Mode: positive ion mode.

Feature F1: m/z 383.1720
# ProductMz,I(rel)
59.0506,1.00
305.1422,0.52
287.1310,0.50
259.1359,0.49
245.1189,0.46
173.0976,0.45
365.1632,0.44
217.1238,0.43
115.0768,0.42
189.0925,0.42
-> C19H27O8+; most likely C19H26O8 as [M+H]+. No structure assigned. (p = 0.96). Retention time: 6.7 min.
Assigned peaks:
59.0506 = C3H7O+
115.0768 = C6H11O2+
173.0976 = C12H13O+
189.0925 = C12H13O2+ loss of C7H14O6
217.1238 = C14H17O2+ loss of C5H10O6
245.1189 = C15H17O3+ loss of C4H10O5
259.1359 = C16H19O3+ loss of C3H8O5
287.1310 = C17H19O4+ loss of C2H8O4
305.1422 = C17H21O5+ loss of C2H6O3
365.1632 = C19H25O7+ loss of H2O

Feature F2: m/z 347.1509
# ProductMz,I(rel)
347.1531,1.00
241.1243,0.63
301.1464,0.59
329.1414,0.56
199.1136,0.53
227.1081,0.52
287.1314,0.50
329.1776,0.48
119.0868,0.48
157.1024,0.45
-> The ion is C19H23O6+. May be an in-source fragment. (p = 1.00). Retention time: 6.7 min.
Assigned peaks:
119.0868 = C9H11+
157.1024 = C12H13+ loss of C7H10O6
199.1136 = C14H15O+ loss of C5H8O5
227.1081 = C15H15O2+ loss of C4H8O4
241.1243 = C16H17O2+ loss of C3H6O4
301.1464 = C18H21O4+ loss of CH2O2
329.1414 = C19H21O5+ loss of H2O
347.1531 = precursor

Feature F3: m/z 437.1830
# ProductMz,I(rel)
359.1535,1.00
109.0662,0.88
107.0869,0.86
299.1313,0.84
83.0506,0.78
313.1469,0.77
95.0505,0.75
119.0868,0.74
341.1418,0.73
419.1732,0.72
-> C22H29O9+; most likely C22H28O9 as [M+H]+. No structure assigned. (p = 0.82). Retention time: 6.8 min.
Assigned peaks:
83.0506 = C5H7O+
95.0505 = C6H7O+
107.0869 = C8H11+
109.0662 = C7H9O+
119.0868 = C9H11+
299.1313 = C18H19O4+ loss of C4H10O5
313.1469 = C19H21O4+ loss of C3H8O5
341.1418 = C20H21O5+ loss of C2H8O4
359.1535 = C20H23O6+ loss of C2H6O3
419.1732 = C22H27O8+ loss of H2O

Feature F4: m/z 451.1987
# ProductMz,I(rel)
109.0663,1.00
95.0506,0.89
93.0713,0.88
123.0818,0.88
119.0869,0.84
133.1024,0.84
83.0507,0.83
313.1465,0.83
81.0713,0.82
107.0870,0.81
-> The ion is C23H31O9+. (p = 1.00). Retention time: 6.8 min.
Assigned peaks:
81.0713 = C6H9+
83.0507 = C5H7O+
93.0713 = C7H9+
95.0506 = C6H7O+
107.0870 = C8H11+
109.0663 = C7H9O+
119.0869 = C9H11+
313.1465 = C19H21O4+ loss of C4H10O5

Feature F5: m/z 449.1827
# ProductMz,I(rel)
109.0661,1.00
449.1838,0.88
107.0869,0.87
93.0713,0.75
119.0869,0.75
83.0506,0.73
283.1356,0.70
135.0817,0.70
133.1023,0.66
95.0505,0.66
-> C23H29O9+; most likely C23H28O9 as [M+H]+. No structure assigned. (p = 0.82). Retention time: 6.8 min.
Assigned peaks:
83.0506 = C5H7O+
93.0713 = C7H9+
95.0505 = C6H7O+
107.0869 = C8H11+
109.0661 = C7H9O+
119.0869 = C9H11+
283.1356 = C18H19O3+ loss of C5H10O6
449.1838 = precursor

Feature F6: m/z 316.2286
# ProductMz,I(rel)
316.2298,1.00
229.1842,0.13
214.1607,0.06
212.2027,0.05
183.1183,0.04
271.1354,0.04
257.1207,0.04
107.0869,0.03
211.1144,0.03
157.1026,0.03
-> The ion is C20H30NO2+. (p = 0.97). Retention time: 6.8 min.
Assigned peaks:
107.0869 = C8H11+
157.1026 = C12H13+ loss of C8H17NO2
183.1183 = C14H15+ loss of C6H15NO2
212.2027 = C13H26NO+ loss of C7H4O
214.1607 = C15H20N+ loss of C5H10O2
229.1842 = C16H23N+•
316.2298 = precursor

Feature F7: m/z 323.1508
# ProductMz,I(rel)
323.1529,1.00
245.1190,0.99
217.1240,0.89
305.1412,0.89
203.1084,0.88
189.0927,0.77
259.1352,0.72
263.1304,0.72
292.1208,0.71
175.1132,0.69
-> C17H23O6+; most likely C17H22O6 as [M+H]+. No structure assigned. (p = 0.89). Retention time: 6.8 min.
Assigned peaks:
175.1132 = C12H15O+ loss of C5H8O5
189.0927 = C12H13O2+ loss of C5H10O4
203.1084 = C13H15O2+ loss of C4H8O4
217.1240 = C14H17O2+ loss of C3H6O4
245.1190 = C15H17O3+ loss of C2H6O3
259.1352 = C16H19O3+ loss of CH2O2 + H2O
263.1304 = C15H19O4+ loss of C2H4O2
305.1412 = C17H21O5+ loss of H2O
323.1529 = precursor

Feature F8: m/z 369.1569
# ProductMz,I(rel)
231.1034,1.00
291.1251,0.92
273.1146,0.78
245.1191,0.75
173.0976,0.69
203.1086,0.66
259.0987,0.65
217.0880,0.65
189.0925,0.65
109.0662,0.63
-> C18H25O8+; most likely C18H24O8 as [M+H]+. No structure assigned. (p = 0.96). Retention time: 6.8 min.
Assigned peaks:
109.0662 = C7H9O+
173.0976 = C12H13O+ loss of C6H12O7
189.0925 = C12H13O2+ loss of C6H12O6
203.1086 = C13H15O2+ loss of C5H10O6
217.0880 = C13H13O3+ loss of C5H12O5
231.1034 = C14H15O3+ loss of C4H10O5
245.1191 = C15H17O3+ loss of C3H8O5
259.0987 = C15H15O4+ loss of C3H10O4
273.1146 = C16H17O4+ loss of C2H8O4
291.1251 = C16H19O5+ loss of C2H6O3

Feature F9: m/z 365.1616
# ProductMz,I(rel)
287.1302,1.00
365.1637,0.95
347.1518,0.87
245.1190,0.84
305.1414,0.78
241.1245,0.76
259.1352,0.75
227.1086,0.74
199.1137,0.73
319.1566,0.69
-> C19H25O7+; most likely C19H24O7 as [M+H]+. No structure assigned. (p = 0.85). Retention time: 6.8 min.
Assigned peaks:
199.1137 = C14H15O+ loss of C5H10O6
227.1086 = C15H15O2+ loss of C4H10O5
241.1245 = C16H17O2+ loss of C3H8O5
245.1190 = C15H17O3+ loss of C4H8O4
259.1352 = C16H19O3+ loss of C3H6O4
287.1302 = C17H19O4+ loss of C2H6O3
305.1414 = C17H21O5+ loss of C2H4O2
319.1566 = C18H23O5+ loss of CH2O2
347.1518 = C19H23O6+ loss of H2O
365.1637 = precursor

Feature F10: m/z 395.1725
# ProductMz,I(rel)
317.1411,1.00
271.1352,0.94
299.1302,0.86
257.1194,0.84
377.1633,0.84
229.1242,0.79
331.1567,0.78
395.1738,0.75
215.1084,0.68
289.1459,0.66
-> C20H27O8+; most likely C20H26O8 as [M+H]+. No structure assigned. (p = 0.94). Retention time: 6.9 min.
Assigned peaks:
215.1084 = C14H15O2+ loss of C6H12O6
229.1242 = C15H17O2+ loss of C5H10O6
257.1194 = C16H17O3+ loss of C4H10O5
271.1352 = C17H19O3+ loss of C3H8O5
289.1459 = C17H21O4+ loss of C3H6O4
299.1302 = C18H19O4+ loss of C2H8O4
317.1411 = C18H21O5+ loss of C2H6O3
331.1567 = C19H23O5+ loss of CH2O2 + H2O
377.1633 = C20H25O7+ loss of H2O
395.1738 = precursor

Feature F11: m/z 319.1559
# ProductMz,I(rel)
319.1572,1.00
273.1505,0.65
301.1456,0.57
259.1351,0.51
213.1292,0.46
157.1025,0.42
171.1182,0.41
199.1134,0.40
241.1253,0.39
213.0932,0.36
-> The ion is C18H23O5+. (p = 1.00). Retention time: 6.9 min.
Assigned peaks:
157.1025 = C12H13+ loss of C6H10O5
171.1182 = C13H15+ loss of C5H8O5
199.1134 = C14H15O+ loss of C4H8O4
213.0932 = C14H13O2+ loss of C4H10O3
213.1292 = C15H17O+ loss of C3H6O4
241.1253 = C16H17O2+ loss of C2H6O3
259.1351 = C16H19O3+ loss of C2H4O2
273.1505 = C17H21O3+ loss of CH2O2
301.1456 = C18H21O4+ loss of H2O
319.1572 = precursor

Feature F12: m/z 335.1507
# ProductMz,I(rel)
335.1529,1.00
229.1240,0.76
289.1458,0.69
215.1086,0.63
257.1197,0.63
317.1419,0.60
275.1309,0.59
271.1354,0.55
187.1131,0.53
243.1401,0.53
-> The ion is C18H23O6+. (p = 1.00). Retention time: 6.9 min.
Assigned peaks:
187.1131 = C13H15O+ loss of C5H8O5
215.1086 = C14H15O2+ loss of C4H8O4
229.1240 = C15H17O2+ loss of C3H6O4
243.1401 = C16H19O2+ loss of C2H4O4
257.1197 = C16H17O3+ loss of C2H6O3
271.1354 = C17H19O3+ loss of CH2O2 + H2O
275.1309 = C16H19O4+ loss of C2H4O2
289.1458 = C17H21O4+ loss of CH2O2
317.1419 = C18H21O5+ loss of H2O
335.1529 = precursor

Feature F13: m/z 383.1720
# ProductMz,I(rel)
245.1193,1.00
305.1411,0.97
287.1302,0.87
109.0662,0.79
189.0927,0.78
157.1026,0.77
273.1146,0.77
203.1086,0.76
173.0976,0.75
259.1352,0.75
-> C19H27O8+; most likely C19H26O8 as [M+H]+. No structure assigned. (p = 0.90). Retention time: 6.9 min.
Assigned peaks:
109.0662 = C7H9O+
157.1026 = C12H13+
173.0976 = C12H13O+
189.0927 = C12H13O2+ loss of C7H14O6
203.1086 = C13H15O2+ loss of C6H12O6
245.1193 = C15H17O3+ loss of C4H10O5
259.1352 = C16H19O3+ loss of C3H8O5
273.1146 = C16H17O4+ loss of C3H10O4
287.1302 = C17H19O4+ loss of C2H8O4
305.1411 = C17H21O5+ loss of C2H6O3

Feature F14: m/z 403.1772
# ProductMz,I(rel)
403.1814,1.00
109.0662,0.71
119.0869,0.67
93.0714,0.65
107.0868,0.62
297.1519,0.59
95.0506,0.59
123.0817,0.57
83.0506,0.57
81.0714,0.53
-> The ion is C22H27O7+. (p = 1.00). Retention time: 6.9 min.
Assigned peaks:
81.0714 = C6H9+
83.0506 = C5H7O+
93.0714 = C7H9+
95.0506 = C6H7O+
107.0868 = C8H11+
109.0662 = C7H9O+
119.0869 = C9H11+
297.1519 = C19H21O3+ loss of C3H6O4
403.1814 = precursor

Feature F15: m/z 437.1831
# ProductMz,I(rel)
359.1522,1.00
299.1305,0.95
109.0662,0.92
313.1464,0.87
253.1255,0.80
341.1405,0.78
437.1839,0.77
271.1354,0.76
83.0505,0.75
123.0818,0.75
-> C22H29O9+; most likely C22H28O9 as [M+H]+. No structure assigned. (p = 0.84). Retention time: 6.9 min.
Assigned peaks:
83.0505 = C5H7O+
109.0662 = C7H9O+
253.1255 = C17H17O2+ loss of C5H12O7
271.1354 = C17H19O3+ loss of C5H10O6
299.1305 = C18H19O4+ loss of C4H10O5
313.1464 = C19H21O4+ loss of C3H8O5
341.1405 = C20H21O5+ loss of C2H8O4
359.1522 = C20H23O6+ loss of C2H6O3
437.1839 = precursor

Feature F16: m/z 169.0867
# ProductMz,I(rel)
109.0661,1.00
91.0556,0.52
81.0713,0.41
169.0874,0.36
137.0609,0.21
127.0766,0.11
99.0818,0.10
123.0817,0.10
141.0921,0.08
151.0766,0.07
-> The ion is C9H13O3+. (p = 1.00). Retention time: 6.9 min.
Assigned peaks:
81.0713 = C6H9+ loss of C3H4O3
91.0556 = C7H7+ loss of C2H6O3
99.0818 = C6H11O+ loss of C3H2O2
109.0661 = C7H9O+ loss of C2H4O2
127.0766 = C7H11O2+ loss of C2H2O
137.0609 = C8H9O2+ loss of CH4O
141.0921 = C8H13O2+ loss of CO
151.0766 = C9H11O2+ loss of H2O
169.0874 = precursor

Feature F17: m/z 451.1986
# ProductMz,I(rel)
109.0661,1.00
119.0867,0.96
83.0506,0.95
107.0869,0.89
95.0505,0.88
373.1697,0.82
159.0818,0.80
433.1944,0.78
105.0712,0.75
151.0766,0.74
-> The ion is C23H31O9+. (p = 1.00). Retention time: 7.0 min.
Assigned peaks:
83.0506 = C5H7O+
95.0505 = C6H7O+
105.0712 = C8H9+
107.0869 = C8H11+
109.0661 = C7H9O+
119.0867 = C9H11+
151.0766 = C9H11O2+
159.0818 = C11H11O+

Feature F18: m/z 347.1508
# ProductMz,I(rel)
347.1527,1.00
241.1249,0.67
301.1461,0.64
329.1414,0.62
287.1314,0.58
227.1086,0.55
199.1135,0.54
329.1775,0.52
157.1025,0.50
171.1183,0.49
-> The ion is C19H23O6+. (p = 1.00). Retention time: 7.0 min.
Assigned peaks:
157.1025 = C12H13+ loss of C7H10O6
171.1183 = C13H15+ loss of C6H8O6
199.1135 = C14H15O+ loss of C5H8O5
227.1086 = C15H15O2+ loss of C4H8O4
241.1249 = C16H17O2+ loss of C3H6O4
301.1461 = C18H21O4+ loss of CH2O2
329.1414 = C19H21O5+ loss of H2O
347.1527 = precursor

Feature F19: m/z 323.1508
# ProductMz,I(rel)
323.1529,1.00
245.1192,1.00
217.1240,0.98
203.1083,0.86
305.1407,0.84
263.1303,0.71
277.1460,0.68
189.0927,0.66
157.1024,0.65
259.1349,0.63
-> C17H23O6+; most likely C17H22O6 as [M+H]+. No structure assigned. (p = 0.90). Retention time: 7.0 min.
Assigned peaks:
157.1024 = C12H13+ loss of C5H10O6
189.0927 = C12H13O2+ loss of C5H10O4
203.1083 = C13H15O2+ loss of C4H8O4
217.1240 = C14H17O2+ loss of C3H6O4
245.1192 = C15H17O3+ loss of C2H6O3
259.1349 = C16H19O3+ loss of CH2O2 + H2O
263.1303 = C15H19O4+ loss of C2H4O2
277.1460 = C16H21O4+ loss of CH2O2
305.1407 = C17H21O5+ loss of H2O
323.1529 = precursor

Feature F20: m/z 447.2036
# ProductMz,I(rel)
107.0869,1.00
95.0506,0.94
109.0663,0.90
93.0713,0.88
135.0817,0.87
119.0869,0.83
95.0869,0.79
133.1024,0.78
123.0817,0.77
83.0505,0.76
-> The ion is C24H31O8+. (p = 1.00). Retention time: 7.0 min.
Assigned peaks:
83.0505 = C5H7O+
93.0713 = C7H9+
95.0506 = C6H7O+
95.0869 = C7H11+
107.0869 = C8H11+
109.0663 = C7H9O+
119.0869 = C9H11+

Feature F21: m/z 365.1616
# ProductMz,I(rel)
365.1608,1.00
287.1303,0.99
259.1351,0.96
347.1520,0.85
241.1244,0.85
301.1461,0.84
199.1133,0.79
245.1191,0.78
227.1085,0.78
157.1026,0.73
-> C19H25O7+; most likely C19H24O7 as [M+H]+. No structure assigned. (p = 0.86). Retention time: 7.0 min.
Assigned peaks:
157.1026 = C12H13+
199.1133 = C14H15O+ loss of C5H10O6
227.1085 = C15H15O2+ loss of C4H10O5
241.1244 = C16H17O2+ loss of C3H8O5
245.1191 = C15H17O3+ loss of C4H8O4
259.1351 = C16H19O3+ loss of C3H6O4
287.1303 = C17H19O4+ loss of C2H6O3
301.1461 = C18H21O4+ loss of CH2O2 + H2O
347.1520 = C19H23O6+ loss of H2O
365.1608 = precursor

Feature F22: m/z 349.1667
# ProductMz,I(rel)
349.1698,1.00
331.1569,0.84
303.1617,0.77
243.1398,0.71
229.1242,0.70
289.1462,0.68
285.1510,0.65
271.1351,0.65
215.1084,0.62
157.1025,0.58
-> C19H25O6+; most likely C19H24O6 as [M+H]+. No structure assigned. (p = 0.72). Retention time: 7.0 min.
Assigned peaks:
157.1025 = C12H13+ loss of C7H12O6
215.1084 = C14H15O2+ loss of C5H10O4
229.1242 = C15H17O2+ loss of C4H8O4
243.1398 = C16H19O2+ loss of C3H6O4
271.1351 = C17H19O3+ loss of C2H6O3
285.1510 = C18H21O3+ loss of CH2O2 + H2O
289.1462 = C17H21O4+ loss of C2H4O2
303.1617 = C18H23O4+ loss of CH2O2
331.1569 = C19H23O5+ loss of H2O
349.1698 = precursor

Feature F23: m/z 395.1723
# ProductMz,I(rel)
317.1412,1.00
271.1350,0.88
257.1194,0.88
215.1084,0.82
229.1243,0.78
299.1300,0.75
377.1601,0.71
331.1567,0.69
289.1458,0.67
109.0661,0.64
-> C20H27O8+; most likely C20H26O8 as [M+H]+. No structure assigned. (p = 0.95). Retention time: 7.0 min.
Assigned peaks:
109.0661 = C7H9O+
215.1084 = C14H15O2+ loss of C6H12O6
229.1243 = C15H17O2+ loss of C5H10O6
257.1194 = C16H17O3+ loss of C4H10O5
271.1350 = C17H19O3+ loss of C3H8O5
289.1458 = C17H21O4+ loss of C3H6O4
299.1300 = C18H19O4+ loss of C2H8O4
317.1412 = C18H21O5+ loss of C2H6O3
331.1567 = C19H23O5+ loss of CH2O2 + H2O

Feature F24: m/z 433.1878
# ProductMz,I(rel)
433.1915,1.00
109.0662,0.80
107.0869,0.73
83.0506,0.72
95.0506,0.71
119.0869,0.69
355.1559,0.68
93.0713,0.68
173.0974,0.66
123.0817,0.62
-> The ion is C23H29O8+. (p = 0.99). Retention time: 7.0 min.
Assigned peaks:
83.0506 = C5H7O+
93.0713 = C7H9+
95.0506 = C6H7O+
107.0869 = C8H11+
109.0662 = C7H9O+
119.0869 = C9H11+
173.0974 = C12H13O+
433.1915 = precursor

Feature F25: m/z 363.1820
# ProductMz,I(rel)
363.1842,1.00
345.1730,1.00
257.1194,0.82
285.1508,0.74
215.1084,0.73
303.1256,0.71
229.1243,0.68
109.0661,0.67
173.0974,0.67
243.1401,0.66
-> C20H27O6+; most likely C20H26O6 as [M+H]+. No structure assigned. (p = 0.86). Retention time: 7.1 min.
Assigned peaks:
109.0661 = C7H9O+
173.0974 = C12H13O+ loss of C8H14O5
215.1084 = C14H15O2+ loss of C6H12O4
229.1243 = C15H17O2+ loss of C5H10O4
243.1401 = C16H19O2+ loss of C4H8O4
257.1194 = C16H17O3+ loss of C4H10O3
285.1508 = C18H21O3+ loss of C2H6O3
303.1256 = C17H19O5+ loss of C3H8O
345.1730 = C20H25O5+ loss of H2O
363.1842 = precursor

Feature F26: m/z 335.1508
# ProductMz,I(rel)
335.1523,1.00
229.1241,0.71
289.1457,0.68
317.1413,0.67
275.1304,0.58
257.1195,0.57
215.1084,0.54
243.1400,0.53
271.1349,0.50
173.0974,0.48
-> The ion is C18H23O6+. (p = 1.00). Retention time: 7.1 min.
Assigned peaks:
173.0974 = C12H13O+ loss of C6H10O5
215.1084 = C14H15O2+ loss of C4H8O4
229.1241 = C15H17O2+ loss of C3H6O4
243.1400 = C16H19O2+ loss of C2H4O4
257.1195 = C16H17O3+ loss of C2H6O3
271.1349 = C17H19O3+ loss of CH2O2 + H2O
275.1304 = C16H19O4+ loss of C2H4O2
289.1457 = C17H21O4+ loss of CH2O2
317.1413 = C18H21O5+ loss of H2O
335.1523 = precursor

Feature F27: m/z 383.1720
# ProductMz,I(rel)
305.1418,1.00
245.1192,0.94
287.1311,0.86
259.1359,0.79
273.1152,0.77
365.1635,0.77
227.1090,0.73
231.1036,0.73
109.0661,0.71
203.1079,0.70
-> C19H27O8+; most likely C19H26O8 as [M+H]+. No structure assigned. (p = 0.92). Retention time: 7.1 min.
Assigned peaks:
109.0661 = C7H9O+
203.1079 = C13H15O2+ loss of C6H12O6
231.1036 = C14H15O3+ loss of C5H12O5
245.1192 = C15H17O3+ loss of C4H10O5
259.1359 = C16H19O3+ loss of C3H8O5
273.1152 = C16H17O4+ loss of C3H10O4
287.1311 = C17H19O4+ loss of C2H8O4
305.1418 = C17H21O5+ loss of C2H6O3
365.1635 = C19H25O7+ loss of H2O

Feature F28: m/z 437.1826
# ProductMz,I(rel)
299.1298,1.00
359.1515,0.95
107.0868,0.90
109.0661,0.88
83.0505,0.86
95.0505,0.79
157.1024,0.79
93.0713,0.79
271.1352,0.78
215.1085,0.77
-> C22H29O9+; most likely C22H28O9 as [M+H]+. No structure assigned. (p = 0.84). Retention time: 7.1 min.
Assigned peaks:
83.0505 = C5H7O+
93.0713 = C7H9+
95.0505 = C6H7O+
107.0868 = C8H11+
109.0661 = C7H9O+
157.1024 = C12H13+
215.1085 = C14H15O2+
271.1352 = C17H19O3+ loss of C5H10O6
299.1298 = C18H19O4+ loss of C4H10O5
359.1515 = C20H23O6+ loss of C2H6O3

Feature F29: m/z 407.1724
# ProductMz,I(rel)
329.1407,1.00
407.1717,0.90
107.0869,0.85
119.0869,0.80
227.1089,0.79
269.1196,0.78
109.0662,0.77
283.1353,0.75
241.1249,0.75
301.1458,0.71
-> The ion is C21H27O8+. (p = 1.00). Retention time: 7.1 min.
Assigned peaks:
107.0869 = C8H11+
109.0662 = C7H9O+
119.0869 = C9H11+
227.1089 = C15H15O2+ loss of C6H12O6
241.1249 = C16H17O2+ loss of C5H10O6
269.1196 = C17H17O3+ loss of C4H10O5
283.1353 = C18H19O3+ loss of C3H8O5
301.1458 = C18H21O4+ loss of C3H6O4
329.1407 = C19H21O5+ loss of C2H6O3
407.1717 = precursor

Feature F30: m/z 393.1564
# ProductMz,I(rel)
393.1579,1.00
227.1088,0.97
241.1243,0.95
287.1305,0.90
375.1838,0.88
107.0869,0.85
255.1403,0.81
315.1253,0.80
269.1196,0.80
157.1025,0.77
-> The ion is C20H25O8+. (p = 0.91). Retention time: 7.1 min.
Assigned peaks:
107.0869 = C8H11+
157.1025 = C12H13+
227.1088 = C15H15O2+ loss of C5H10O6
241.1243 = C16H17O2+ loss of C4H8O6
255.1403 = C17H19O2+ loss of C3H6O6
269.1196 = C17H17O3+ loss of C3H8O5
287.1305 = C17H19O4+ loss of C3H6O4
315.1253 = C18H19O5+ loss of C2H6O3
393.1579 = precursor

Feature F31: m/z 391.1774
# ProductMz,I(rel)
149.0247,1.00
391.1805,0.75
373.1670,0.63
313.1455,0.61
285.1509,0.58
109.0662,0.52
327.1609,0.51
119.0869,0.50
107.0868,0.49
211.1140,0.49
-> The ion is C21H27O7+. (p = 1.00). Retention time: 7.1 min.
Assigned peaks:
107.0868 = C8H11+
109.0662 = C7H9O+
119.0869 = C9H11+
149.0247 = C8H5O3+
211.1140 = C15H15O+ loss of C6H12O6
285.1509 = C18H21O3+ loss of C3H6O4
313.1455 = C19H21O4+ loss of C2H6O3
373.1670 = C21H25O6+ loss of H2O
391.1805 = precursor

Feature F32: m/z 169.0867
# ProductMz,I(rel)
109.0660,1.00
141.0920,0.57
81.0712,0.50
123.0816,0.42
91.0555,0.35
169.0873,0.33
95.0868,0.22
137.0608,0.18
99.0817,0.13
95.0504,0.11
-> The ion is C9H13O3+. (p = 1.00). Retention time: 7.1 min.
Assigned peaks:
81.0712 = C6H9+ loss of C3H4O3
91.0555 = C7H7+ loss of C2H6O3
95.0504 = C6H7O+ loss of C3H6O2
95.0868 = C7H11+ loss of C2H2O3
99.0817 = C6H11O+ loss of C3H2O2
109.0660 = C7H9O+ loss of C2H4O2
137.0608 = C8H9O2+ loss of CH4O
141.0920 = C8H13O2+ loss of CO
169.0873 = precursor

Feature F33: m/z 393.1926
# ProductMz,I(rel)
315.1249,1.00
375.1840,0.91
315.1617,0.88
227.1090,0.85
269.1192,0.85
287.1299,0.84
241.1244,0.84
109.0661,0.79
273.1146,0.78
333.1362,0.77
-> C21H29O7+; most likely C21H28O7 as [M+H]+. No structure assigned. (p = 0.84). Retention time: 7.1 min.
Assigned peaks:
109.0661 = C7H9O+
227.1090 = C15H15O2+ loss of C6H14O5
241.1244 = C16H17O2+ loss of C5H12O5
273.1146 = C16H17O4+ loss of C5H12O3
287.1299 = C17H19O4+ loss of C4H10O3
315.1249 = C18H19O5+ loss of C3H10O2
315.1617 = C19H23O4+ loss of C2H6O3
333.1362 = C18H21O6+ loss of C3H8O
375.1840 = C21H27O6+ loss of H2O

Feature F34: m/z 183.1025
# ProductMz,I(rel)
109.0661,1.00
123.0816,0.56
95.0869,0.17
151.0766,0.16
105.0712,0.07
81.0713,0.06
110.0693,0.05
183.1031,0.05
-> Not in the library, but it fragments like 2-Methyl-5-(prop-1-en-2-yl)cyclohex-3-enone (C=C(C)C1C=CC(C)C(=O)C1) offset by +31.9898 = +O2. 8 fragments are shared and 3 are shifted. Likely C10H14O3, observed as [M+H]+. Treat the relationship as a lead only. Retention time: 7.1 min.
Assigned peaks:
81.0713 = C6H9+ loss of C4H6O3
95.0869 = C7H11+ loss of C3H4O3
105.0712 = C8H9+ loss of C2H6O3
109.0661 = C7H9O+ loss of C3H6O2
183.1031 = precursor

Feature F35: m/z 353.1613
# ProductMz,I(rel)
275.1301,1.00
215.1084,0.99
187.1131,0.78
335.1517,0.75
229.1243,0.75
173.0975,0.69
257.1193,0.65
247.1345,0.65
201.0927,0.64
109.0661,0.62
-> C18H25O7+; most likely C18H24O7 as [M+H]+. No structure assigned. (p = 0.87). Retention time: 7.2 min.
Assigned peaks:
109.0661 = C7H9O+
173.0975 = C12H13O+ loss of C6H12O6
187.1131 = C13H15O+ loss of C5H10O6
201.0927 = C13H13O2+ loss of C5H12O5
215.1084 = C14H15O2+ loss of C4H10O5
229.1243 = C15H17O2+ loss of C3H8O5
247.1345 = C15H19O3+ loss of C3H6O4
257.1193 = C16H17O3+ loss of C2H8O4
275.1301 = C16H19O4+ loss of C2H6O3
335.1517 = C18H23O6+ loss of H2O

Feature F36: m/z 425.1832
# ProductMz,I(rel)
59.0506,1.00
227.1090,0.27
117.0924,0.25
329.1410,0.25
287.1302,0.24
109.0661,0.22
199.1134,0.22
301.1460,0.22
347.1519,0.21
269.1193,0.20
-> C21H29O9+; most likely C21H28O9 as [M+H]+. No structure assigned. (p = 0.96). Retention time: 7.2 min.
Assigned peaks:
59.0506 = C3H7O+
109.0661 = C7H9O+
117.0924 = C6H13O2+
199.1134 = C14H15O+
227.1090 = C15H15O2+ loss of C6H14O7
287.1302 = C17H19O4+ loss of C4H10O5
301.1460 = C18H21O4+ loss of C3H8O5
329.1410 = C19H21O5+ loss of C2H8O4
347.1519 = C19H23O6+ loss of C2H6O3

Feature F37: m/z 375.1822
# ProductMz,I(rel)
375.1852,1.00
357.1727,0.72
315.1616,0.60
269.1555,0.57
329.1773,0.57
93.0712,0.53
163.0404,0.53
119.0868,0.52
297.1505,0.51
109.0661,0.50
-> The ion is C21H27O6+. (p = 1.00). Retention time: 7.2 min.
Assigned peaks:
93.0712 = C7H9+
109.0661 = C7H9O+
119.0868 = C9H11+
163.0404 = C9H7O3+
269.1555 = C18H21O2+ loss of C3H6O4
297.1505 = C19H21O3+ loss of C2H6O3
315.1616 = C19H23O4+ loss of C2H4O2
329.1773 = C20H25O4+ loss of CH2O2
357.1727 = C21H25O5+ loss of H2O
375.1852 = precursor

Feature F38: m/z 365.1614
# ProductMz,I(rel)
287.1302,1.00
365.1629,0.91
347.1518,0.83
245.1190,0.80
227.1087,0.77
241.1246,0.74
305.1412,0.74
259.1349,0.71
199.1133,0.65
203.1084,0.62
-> C19H25O7+; most likely C19H24O7 as [M+H]+. No structure assigned. (p = 0.85). Retention time: 7.2 min.
Assigned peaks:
199.1133 = C14H15O+ loss of C5H10O6
203.1084 = C13H15O2+ loss of C6H10O5
227.1087 = C15H15O2+ loss of C4H10O5
241.1246 = C16H17O2+ loss of C3H8O5
245.1190 = C15H17O3+ loss of C4H8O4
259.1349 = C16H19O3+ loss of C3H6O4
287.1302 = C17H19O4+ loss of C2H6O3
305.1412 = C17H21O5+ loss of C2H4O2
347.1518 = C19H23O6+ loss of H2O
365.1629 = precursor

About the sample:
Listed for the study as a whole: Synechococcus, environmental samples
Acquired on: Q Exactive
Method: Pos mode, MS2
Project: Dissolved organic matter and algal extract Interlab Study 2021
Keywords: Marine water, Phytoplankton
